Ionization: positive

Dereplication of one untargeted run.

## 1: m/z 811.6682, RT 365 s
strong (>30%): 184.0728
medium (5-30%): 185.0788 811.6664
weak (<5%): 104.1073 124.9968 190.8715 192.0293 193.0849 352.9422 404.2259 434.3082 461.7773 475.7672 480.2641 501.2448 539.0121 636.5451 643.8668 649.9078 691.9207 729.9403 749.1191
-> Lipid: SM 42:3;O2 (C47H91N2O6P, [M+H]+).
Peak formulas, by exact mass: m/z 184.0728 C5H15NO4P+ | m/z 811.6664 C47H92N2O6P+ precursor

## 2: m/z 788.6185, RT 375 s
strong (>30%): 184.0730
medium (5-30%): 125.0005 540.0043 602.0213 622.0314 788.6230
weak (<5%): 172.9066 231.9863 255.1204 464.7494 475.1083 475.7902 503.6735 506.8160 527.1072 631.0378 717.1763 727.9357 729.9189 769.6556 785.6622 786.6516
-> [M+H]+ of PC 36:1, C44H86NO8P (rule-based lipid annotation).
Peak formulas, by exact mass: m/z 125.0005 C2H6O4P+ | m/z 184.0730 C5H15NO4P+ | m/z 788.6230 C44H87NO8P+ precursor

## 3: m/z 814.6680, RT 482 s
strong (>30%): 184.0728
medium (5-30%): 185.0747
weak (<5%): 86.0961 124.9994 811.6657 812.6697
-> Formula only (level 4): ion C47H93NO7P+; adduct uncertain.
Peak formulas, by exact mass: m/z 124.9994 C2H6O4P+ | m/z 184.0728 C5H15NO4P+

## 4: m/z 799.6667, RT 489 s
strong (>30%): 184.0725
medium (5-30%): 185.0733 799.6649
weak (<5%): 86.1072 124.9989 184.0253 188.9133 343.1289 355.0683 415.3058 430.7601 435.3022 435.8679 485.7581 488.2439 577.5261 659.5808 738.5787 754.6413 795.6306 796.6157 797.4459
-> Level 3: SM 41:2;O2 | C46H91N2O6P | [M+H]+.
Peak formulas, by exact mass: m/z 184.0725 C5H15NO4P+ | m/z 799.6649 C46H92N2O6P+ precursor

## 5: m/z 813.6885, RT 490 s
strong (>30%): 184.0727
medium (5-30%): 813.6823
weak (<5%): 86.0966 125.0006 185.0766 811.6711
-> Level 3: SM 42:2;O2 | C47H93N2O6P | [M+H]+.
Peak formulas, by exact mass: m/z 184.0727 C5H15NO4P+ | m/z 813.6823 C47H94N2O6P+ precursor

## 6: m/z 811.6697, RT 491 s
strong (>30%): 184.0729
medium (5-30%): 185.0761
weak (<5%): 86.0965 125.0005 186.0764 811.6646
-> Level 3: SM 42:3;O2 | C47H91N2O6P | [M+H]+.
Peak formulas, by exact mass: m/z 125.0005 C2H6O4P+ | m/z 184.0729 C5H15NO4P+ | m/z 811.6646 C47H92N2O6P+ precursor

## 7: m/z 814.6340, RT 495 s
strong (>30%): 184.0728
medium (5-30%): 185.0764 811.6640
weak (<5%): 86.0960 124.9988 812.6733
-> phosphatidylcholine; PC 38:2; C46H88NO8P; [M+H]+. Only the total of carbons and double bonds is known.
Peak formulas, by exact mass: m/z 124.9988 C2H6O4P+ | m/z 184.0728 C5H15NO4P+
